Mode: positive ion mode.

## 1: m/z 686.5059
(73.029, 100%) "C3H5O2+"
(89.060, 47%) "C4H9O2+"
(133.086, 26%) "C6H13O3+"
(57.070, 25%) "C4H9+"
(71.086, 23%) "C5H11+"
(85.101, 15%) "C6H13+"
(91.057, 9%)
(177.112, 7%) "C8H17O4+"
(205.107, 7%) "C9H17O5+"
(117.091, 6%) "C6H13O2+"
(87.044, 5%) "C4H7O2+"
(447.347, 5%)
(117.055, 4%) "C5H9O3+"
(167.056, 4%) "C5H11O6+"
(73.065, 4%)
(99.117, 4%)
(103.039, 3%)
(686.508, 3%) "C34H72NO12+ (precursor)"
(361.028, 3%)
(74.032, 3%)
(69.070, 3%)
(90.063, 2%)
(239.095, 2%)
(161.081, 2%)
(113.132, 2%)
Result: Likely formula C34H68O12 ([M+NH4]+, ion C34H72NO12+). Class: Carboxylic acids and derivatives. tR 333 s.
Candidates for C34H68O12 [M+NH4]+, with the chance of each: 17% CCCCCCCCCCCCCOCCOCCOCCOCCOCCOCCOCCOCCOCCOCCC(=O)O; 12% CCCCCCCCCCCCCOCCOCCOCCOCCOCCOCCOCCOCCOCCOCCOC=O (in silico); 71% not listed

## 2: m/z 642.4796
(73.029, 100%) "C3H5O2+"
(89.060, 49%) "C4H9O2+"
(133.086, 33%) "C6H13O3+"
(71.086, 27%) "C5H11+"
(57.070, 24%) "C4H9+"
(85.101, 16%) "C6H13+"
(171.014, 11%) "C3H7O8+"
(177.112, 10%) "C8H17O4+"
(205.107, 6%) "C9H17O5+"
(87.044, 6%) "C4H7O2+"
(117.055, 5%) "C5H9O3+"
(117.091, 4%) "C6H13O2+"
(642.478, 4%) "C32H68NO11+ (precursor)"
(447.348, 4%)
(73.065, 4%)
(74.032, 4%)
(415.255, 3%)
(155.019, 3%)
(99.117, 3%)
(59.050, 3%)
(134.089, 2%)
(113.133, 2%)
(90.063, 2%)
(69.070, 2%)
(161.081, 2%)
Result: Likely formula C32H64O11 ([M+NH4]+, ion C32H68NO11+). tR 334 s.
Candidates for C32H64O11 [M+NH4]+, with the chance of each: 15% CCCCCCCCCCCCCOCCOCCOCCOCCOCCOCCOCCOCCOCCOC=O (in silico); 5% CCCCCCCCCCCCCOCCOCCOCCOCCOCCOCCOCCOCCOCCC(=O)O; 80% not listed

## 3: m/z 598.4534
(73.029, 100%) "C3H5O2+"
(89.060, 66%) "C4H9O2+"
(133.086, 42%) "C6H13O3+"
(71.086, 29%) "C5H11+"
(57.070, 28%) "C4H9+"
(85.101, 19%) "C6H13+"
(177.112, 15%) "C8H17O4+"
(371.228, 9%) "C16H35O9+"
(205.107, 6%) "C9H17O5+"
(87.044, 6%) "C4H7O2+"
(598.455, 5%) "C30H64NO10+ (precursor)"
(73.065, 4%)
(117.091, 4%)
(74.032, 4%)
(447.348, 3%)
(59.050, 3%)
(117.055, 3%)
(90.063, 3%)
(134.089, 3%)
(113.132, 3%)
(221.139, 2%)
(99.117, 2%)
(283.176, 2%)
Result: Likely formula C30H60O10 ([M+NH4]+, ion C30H64NO10+). Class: Carboxylic acids and derivatives. tR 335 s.
Candidates for C30H60O10 [M+NH4]+, with the chance of each: 18% CCCCCCCCCCCCCOCCOCCOCCOCCOCCOCCOCCOCCOC=O (in silico); 4% CCCCCCCCCCCCCOCCOCCOCCOCCOCCOCCOCCOCCC(=O)O; 78% not listed

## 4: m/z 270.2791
(270.279, 100%) "C17H36NO+ (precursor)"
(158.154, 37%) "C9H20NO+"
(71.086, 27%) "C5H11+"
(57.070, 21%) "C4H9+"
(159.158, 5%)
(254.248, 2%) "C16H32NO+ (loss of CH4)"
(227.176, 2%)
(72.089, 2%)
(100.112, 1%)
(58.074, 1%)
Result: Likely formula C17H35NO ([M+H]+, ion C17H36NO+). tR 337 s.
Candidates for C17H35NO [M+H]+, with the chance of each: 28% N,N-bis(2-ethylhexyl)formamide, CCCCC(CC)CN(C=O)CC(CC)CCCC; 6% N,N-dioctylformamide, CCCCCCCCN(C=O)CCCCCCCC; 4% N-octylnonanamide, CCCCCCCCNC(=O)CCCCCCCC; 62% not listed

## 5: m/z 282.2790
(242.285, 100%)
(57.071, 21%) "C4H9+"
(282.279, 21%) "C18H36NO+ (precursor)"
(71.087, 17%) "C5H11+"
(83.086, 12%) "C6H11+"
(69.071, 11%) "C5H9+"
(85.101, 11%) "C6H13+"
(97.101, 11%) "C7H13+"
(243.288, 9%)
(95.086, 8%) "C7H11+"
(247.242, 8%) "C18H31+ (loss of H2O + NH3)"
(135.117, 7%) "C10H15+"
(265.252, 7%) "C18H33O+ (loss of NH3)"
(111.117, 6%) "C8H15+"
(81.070, 6%) "C6H9+"
(172.170, 6%) "C10H22NO+"
(109.101, 5%) "C8H13+"
(121.101, 5%) "C9H13+"
(149.133, 5%) "C11H17+"
(114.092, 4%) "C6H12NO+"
(111.081, 4%)
(97.065, 3%)
(100.076, 3%)
(55.055, 3%)
(67.055, 3%)
(163.148, 3%)
(60.046, 3%)
(93.070, 3%)
(107.086, 3%)
(125.096, 3%)
(128.107, 3%)
(89.060, 2%)
(139.112, 2%)
(123.117, 2%)
Result: Ion C18H36NO+; neutral C18H35NO, RDBE 2; structure open. tR 338 s.

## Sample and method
MS platform: Q Exactive
Preparation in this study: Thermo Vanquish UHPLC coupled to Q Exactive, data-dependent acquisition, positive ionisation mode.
Study design: Data set from a Q Exactive LC-MS/MS study of a cyclic peptide natural product, 94NPD2, which is similar to veraguamides. The runs include the sample, related fraction, blanks and a standard mix; no comparison between biological conditions is designed.
Method: Q Exactive, Vanquish, DDA, positive mode
Data set: cyclic peptide 94NPD2 - positive mode
MassIVE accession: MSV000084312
